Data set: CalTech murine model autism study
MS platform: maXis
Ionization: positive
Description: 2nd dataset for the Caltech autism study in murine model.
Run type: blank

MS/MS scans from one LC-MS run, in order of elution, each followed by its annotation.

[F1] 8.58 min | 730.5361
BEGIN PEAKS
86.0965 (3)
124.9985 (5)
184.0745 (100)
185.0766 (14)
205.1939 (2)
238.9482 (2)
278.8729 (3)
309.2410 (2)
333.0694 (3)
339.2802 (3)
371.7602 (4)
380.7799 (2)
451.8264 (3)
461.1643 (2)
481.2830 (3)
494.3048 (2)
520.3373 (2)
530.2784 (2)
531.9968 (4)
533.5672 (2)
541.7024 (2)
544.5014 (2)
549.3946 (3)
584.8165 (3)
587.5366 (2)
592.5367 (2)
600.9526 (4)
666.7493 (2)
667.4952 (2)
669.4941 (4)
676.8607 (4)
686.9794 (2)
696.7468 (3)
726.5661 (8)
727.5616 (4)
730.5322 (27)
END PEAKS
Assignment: Fragments are those of a phosphatidylcholine. Mass fits PC 32:2, C40H76NO8P, as [M+H]+.
Annotated peaks: 124.9985 C2H6O4P+; 184.0745 C12H10NO+; 730.5322 precursor

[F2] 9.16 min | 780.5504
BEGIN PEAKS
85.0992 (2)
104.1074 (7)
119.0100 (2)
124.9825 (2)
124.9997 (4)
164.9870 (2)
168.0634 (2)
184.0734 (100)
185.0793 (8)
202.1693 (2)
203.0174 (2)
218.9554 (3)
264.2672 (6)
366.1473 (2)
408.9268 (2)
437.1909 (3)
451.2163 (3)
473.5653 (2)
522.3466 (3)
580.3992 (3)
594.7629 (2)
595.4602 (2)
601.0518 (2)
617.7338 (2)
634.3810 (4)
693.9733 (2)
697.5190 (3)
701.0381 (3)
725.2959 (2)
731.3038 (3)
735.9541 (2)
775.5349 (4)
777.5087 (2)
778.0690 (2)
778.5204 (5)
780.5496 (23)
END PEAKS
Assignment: PC 36:5, C44H78NO8P, [M+H]+; phosphatidylcholine by its class-specific fragments. Only the total of carbons and double bonds is known.
Annotated peaks: 104.1074 C5H14NO+; 184.0734 C5H15NO4P+; 264.2672 C18H34N+; 780.5496 precursor

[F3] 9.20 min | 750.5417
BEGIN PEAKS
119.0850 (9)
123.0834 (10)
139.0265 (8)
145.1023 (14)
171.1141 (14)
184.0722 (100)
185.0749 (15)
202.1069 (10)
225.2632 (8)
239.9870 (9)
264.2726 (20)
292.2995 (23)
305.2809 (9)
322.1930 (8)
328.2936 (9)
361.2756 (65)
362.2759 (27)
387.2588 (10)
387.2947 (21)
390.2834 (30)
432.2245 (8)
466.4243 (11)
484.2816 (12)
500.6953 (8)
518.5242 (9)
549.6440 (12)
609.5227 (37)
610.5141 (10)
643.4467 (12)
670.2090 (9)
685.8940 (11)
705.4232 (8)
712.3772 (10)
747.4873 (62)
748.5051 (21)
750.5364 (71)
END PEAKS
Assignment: The ion is C43H77NO7P+. Class: Glycerophospholipids.
Annotated peaks: 119.0850 C9H11+; 184.0722 C5H15NO4P+; 202.1069 C9H16NO4+; 292.2995 C20H38N+; 305.2809 C21H37O+; 466.4243 C29H56NO3+; 484.2816 C25H43NO6P+; 518.5242 C35H68NO+; 609.5227 C41H69O3+ (loss of C2H8NO4P); 750.5364 precursor

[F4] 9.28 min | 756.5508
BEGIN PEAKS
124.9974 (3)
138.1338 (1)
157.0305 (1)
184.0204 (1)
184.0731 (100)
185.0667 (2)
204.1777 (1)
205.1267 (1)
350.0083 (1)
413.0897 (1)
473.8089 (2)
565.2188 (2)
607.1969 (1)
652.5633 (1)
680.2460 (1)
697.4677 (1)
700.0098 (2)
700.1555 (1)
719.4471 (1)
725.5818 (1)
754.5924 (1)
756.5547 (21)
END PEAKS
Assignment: Lipid: PC 34:3 (C42H78NO8P, [M+H]+). Only the total of carbons and double bonds is known.
Annotated peaks: 184.0731 C5H15NO4P+; 756.5547 precursor

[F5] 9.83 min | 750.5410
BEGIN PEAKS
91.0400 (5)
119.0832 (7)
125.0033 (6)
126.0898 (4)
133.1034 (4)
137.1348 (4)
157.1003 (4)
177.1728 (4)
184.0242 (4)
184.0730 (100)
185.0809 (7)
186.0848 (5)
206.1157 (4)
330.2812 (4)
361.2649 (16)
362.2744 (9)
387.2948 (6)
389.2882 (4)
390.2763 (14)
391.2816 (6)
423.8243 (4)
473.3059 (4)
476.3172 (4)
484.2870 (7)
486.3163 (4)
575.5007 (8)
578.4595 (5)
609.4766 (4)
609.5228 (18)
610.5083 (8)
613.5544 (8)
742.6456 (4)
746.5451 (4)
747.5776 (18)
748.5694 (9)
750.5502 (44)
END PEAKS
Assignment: Tentative composition C43H77NO7P+.
Annotated peaks: 91.0400 C3H7O3+; 157.1003 C12H13+; 184.0730 C5H15NO4P+; 185.0809 C9H13O4+; 575.5007 C37H67O4+ (loss of C6H10NO3P); 609.5228 C41H69O3+ (loss of C2H8NO4P); 613.5544 C41H73O3+ (loss of C2H4NO4P); 750.5502 precursor

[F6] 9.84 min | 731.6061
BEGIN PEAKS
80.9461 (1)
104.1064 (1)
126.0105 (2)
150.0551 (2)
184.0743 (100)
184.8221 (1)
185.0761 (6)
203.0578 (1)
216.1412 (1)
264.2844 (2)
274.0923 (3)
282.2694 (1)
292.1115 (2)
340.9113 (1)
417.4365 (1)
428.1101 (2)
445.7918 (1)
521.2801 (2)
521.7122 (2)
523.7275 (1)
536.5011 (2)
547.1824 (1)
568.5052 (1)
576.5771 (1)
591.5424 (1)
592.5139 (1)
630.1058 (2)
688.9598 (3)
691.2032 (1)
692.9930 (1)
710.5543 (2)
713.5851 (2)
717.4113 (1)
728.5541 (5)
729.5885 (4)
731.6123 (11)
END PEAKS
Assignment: Fragments are those of a sphingomyelin. Mass fits SM 36:1;O2, C41H83N2O6P, as [M+H]+.

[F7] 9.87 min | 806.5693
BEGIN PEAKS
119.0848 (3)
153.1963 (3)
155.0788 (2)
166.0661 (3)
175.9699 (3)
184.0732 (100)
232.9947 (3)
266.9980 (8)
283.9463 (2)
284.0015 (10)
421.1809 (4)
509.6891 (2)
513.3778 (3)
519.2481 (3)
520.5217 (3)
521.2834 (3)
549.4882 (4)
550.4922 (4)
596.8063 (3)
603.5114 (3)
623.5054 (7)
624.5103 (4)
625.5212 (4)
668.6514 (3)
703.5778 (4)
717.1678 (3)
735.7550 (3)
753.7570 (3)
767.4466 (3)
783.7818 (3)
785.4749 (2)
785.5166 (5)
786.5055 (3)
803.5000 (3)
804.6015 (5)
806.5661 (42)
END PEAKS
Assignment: Level 3: PC 38:6 | C46H80NO8P | [M+H]+.
Annotated peaks: 184.0732 C5H15NO4P+; 549.4882 C35H65O4+; 550.4922 C31H69NO4P+; 703.5778 C44H80O4P+ (loss of C2HNO4); 806.5661 precursor

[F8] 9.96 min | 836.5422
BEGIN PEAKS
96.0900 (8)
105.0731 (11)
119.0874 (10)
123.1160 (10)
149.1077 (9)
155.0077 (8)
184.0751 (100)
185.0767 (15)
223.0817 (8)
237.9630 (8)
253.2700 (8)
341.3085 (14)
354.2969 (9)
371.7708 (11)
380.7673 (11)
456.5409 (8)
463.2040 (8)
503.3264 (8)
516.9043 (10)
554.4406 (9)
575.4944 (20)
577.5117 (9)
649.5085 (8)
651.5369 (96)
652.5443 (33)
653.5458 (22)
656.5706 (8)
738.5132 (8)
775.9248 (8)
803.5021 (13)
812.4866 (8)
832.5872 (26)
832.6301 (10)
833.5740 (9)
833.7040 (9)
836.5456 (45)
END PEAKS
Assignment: [M+H]+ of PS 40:6, C46H78NO10P (rule-based lipid annotation).
Annotated peaks: 123.1160 C9H15+; 223.0817 C8H15O7+; 354.2969 C21H40NO3+; 503.3264 C30H48O4P+; 554.4406 C32H60NO6+; 836.5456 precursor

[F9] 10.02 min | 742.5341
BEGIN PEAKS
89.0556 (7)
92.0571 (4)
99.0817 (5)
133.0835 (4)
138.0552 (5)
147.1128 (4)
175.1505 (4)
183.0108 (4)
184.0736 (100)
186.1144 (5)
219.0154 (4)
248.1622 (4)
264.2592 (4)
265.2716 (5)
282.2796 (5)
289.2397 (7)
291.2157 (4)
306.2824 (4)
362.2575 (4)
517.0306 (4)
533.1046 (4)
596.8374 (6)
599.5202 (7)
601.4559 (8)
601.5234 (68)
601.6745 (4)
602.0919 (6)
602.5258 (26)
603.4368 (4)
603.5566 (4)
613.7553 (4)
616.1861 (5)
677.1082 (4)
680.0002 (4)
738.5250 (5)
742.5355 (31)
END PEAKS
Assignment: The ion is C41H77NO8P+. Class: Glycerophospholipids.
Annotated peaks: 138.0552 C7H8NO2+; 184.0736 C5H15NO4P+; 248.1622 C15H22NO2+; 282.2796 C18H36NO+; 291.2157 C15H31O5+; 601.4559 C34H66O6P+ (loss of C7H11NO2); 603.4368 C33H64O7P+ (loss of C8H13NO); 742.5355 precursor

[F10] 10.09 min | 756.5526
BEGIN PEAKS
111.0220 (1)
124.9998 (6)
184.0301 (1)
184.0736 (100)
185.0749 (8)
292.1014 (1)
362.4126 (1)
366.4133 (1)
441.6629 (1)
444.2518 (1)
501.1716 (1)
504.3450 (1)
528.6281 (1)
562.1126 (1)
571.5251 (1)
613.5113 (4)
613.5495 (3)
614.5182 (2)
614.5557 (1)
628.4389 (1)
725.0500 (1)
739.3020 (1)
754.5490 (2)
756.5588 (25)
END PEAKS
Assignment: Fragments are those of a phosphatidylcholine. Mass fits PC 34:3, C42H78NO8P, as [M+H]+. Sum composition; the individual chains are not resolved.
Annotated peaks: 124.9998 C2H6O4P+; 184.0736 C5H15NO4P+; 756.5588 precursor

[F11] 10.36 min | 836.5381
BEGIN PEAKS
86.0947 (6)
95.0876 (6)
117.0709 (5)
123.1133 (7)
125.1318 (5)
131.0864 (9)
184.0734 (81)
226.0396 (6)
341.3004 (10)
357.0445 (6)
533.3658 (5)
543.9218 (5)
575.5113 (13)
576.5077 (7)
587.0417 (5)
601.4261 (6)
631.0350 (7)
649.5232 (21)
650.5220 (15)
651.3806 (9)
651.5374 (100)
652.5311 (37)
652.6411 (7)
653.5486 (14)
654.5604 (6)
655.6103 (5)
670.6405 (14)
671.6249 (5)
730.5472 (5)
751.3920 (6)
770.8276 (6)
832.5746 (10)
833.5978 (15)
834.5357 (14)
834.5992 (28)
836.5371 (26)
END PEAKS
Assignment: PS 40:6, C46H78NO10P, [M+H]+; phosphatidylserine by its class-specific fragments.
Annotated peaks: 117.0709 C9H9+; 125.1318 C9H17+; 131.0864 C10H11+; 576.5077 C33H71NO4P+; 653.5486 C43H73O4+ (loss of C3H6NO6P); 836.5371 precursor

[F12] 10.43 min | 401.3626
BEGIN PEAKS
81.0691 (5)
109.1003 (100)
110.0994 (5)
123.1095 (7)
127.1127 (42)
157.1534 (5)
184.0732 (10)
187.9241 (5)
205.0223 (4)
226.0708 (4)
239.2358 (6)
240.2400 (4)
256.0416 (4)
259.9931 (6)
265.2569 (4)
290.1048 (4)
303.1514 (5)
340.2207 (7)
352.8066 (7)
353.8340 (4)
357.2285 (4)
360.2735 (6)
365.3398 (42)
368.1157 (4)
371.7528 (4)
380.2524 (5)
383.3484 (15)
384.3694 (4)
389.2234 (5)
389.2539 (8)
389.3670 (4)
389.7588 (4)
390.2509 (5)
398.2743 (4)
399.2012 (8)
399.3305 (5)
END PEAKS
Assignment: The ion is C24H49O4+.
Annotated peaks: 81.0691 C6H9+; 109.1003 C8H13+; 127.1127 C8H15O+; 239.2358 C16H31O+ (loss of C8H18O3); 365.3398 C24H45O2+ (loss of 2 H2O); 383.3484 C24H47O3+ (loss of H2O)

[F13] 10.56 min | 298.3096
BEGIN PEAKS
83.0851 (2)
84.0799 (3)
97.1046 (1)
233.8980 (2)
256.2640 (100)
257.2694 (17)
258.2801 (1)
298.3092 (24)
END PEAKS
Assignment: C19H40NO+; most likely C19H39NO as [M+H]+. No structure assigned.
Annotated peaks: 256.2640 C16H34NO+ (loss of C3H6); 298.3092 precursor

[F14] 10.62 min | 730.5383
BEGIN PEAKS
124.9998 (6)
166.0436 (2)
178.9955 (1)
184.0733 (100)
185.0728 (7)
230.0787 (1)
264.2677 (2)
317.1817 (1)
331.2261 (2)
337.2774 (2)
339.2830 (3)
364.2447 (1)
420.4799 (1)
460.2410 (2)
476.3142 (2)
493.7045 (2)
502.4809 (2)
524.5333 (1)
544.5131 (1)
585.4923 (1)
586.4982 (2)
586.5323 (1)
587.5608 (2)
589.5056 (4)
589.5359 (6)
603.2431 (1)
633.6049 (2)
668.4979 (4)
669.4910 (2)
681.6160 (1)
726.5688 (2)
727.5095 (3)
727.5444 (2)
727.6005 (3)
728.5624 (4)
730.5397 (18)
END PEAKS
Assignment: Lipid: PC 32:2 (C40H76NO8P, [M+H]+). Only the total of carbons and double bonds is known.
Annotated peaks: 124.9998 C2H6O4P+; 184.0733 C5H15NO4P+; 730.5397 precursor

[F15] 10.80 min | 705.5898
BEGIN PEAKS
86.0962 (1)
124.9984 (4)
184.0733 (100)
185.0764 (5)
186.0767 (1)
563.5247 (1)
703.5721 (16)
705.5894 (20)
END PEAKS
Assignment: [M+H]+ of SM 34:0;O2, C39H81N2O6P (rule-based lipid annotation).
Annotated peaks: 184.0733 C5H15NO4P+; 705.5894 precursor

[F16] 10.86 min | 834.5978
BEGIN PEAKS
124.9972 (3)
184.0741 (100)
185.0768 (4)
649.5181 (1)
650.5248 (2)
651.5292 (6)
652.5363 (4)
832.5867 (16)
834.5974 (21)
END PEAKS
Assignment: [M+H]+ of PC 40:6, C48H84NO8P (rule-based lipid annotation).

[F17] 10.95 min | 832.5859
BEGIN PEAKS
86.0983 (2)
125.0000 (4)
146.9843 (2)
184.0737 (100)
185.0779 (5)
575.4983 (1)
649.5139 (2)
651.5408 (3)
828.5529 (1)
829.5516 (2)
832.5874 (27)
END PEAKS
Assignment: C48H83NO8P+; most likely C48H82NO8P as [M+H]+. No structure assigned. Class: Glycerophospholipids.
Annotated peaks: 184.0737 C5H15NO4P+; 832.5874 precursor

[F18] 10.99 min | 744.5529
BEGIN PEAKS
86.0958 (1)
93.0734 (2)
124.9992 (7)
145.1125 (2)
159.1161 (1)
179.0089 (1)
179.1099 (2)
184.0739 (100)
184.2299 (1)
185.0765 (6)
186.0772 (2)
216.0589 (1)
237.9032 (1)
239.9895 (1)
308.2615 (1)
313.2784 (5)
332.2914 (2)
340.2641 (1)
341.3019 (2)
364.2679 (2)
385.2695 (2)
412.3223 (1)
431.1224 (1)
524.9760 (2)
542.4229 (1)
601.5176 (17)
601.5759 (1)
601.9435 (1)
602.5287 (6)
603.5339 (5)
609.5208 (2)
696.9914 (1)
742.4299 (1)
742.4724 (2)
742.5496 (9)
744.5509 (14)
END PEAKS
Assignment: The ion is C41H79NO8P+. Class: Glycerophospholipids.
Annotated peaks: 124.9992 C2H6O4P+; 601.5176 C39H69O4+ (loss of C2H10NO4P); 602.5287 C35H73NO4P+ (loss of C6H6O4); 603.5339 C39H71O4+ (loss of C2H8NO4P); 744.5509 precursor
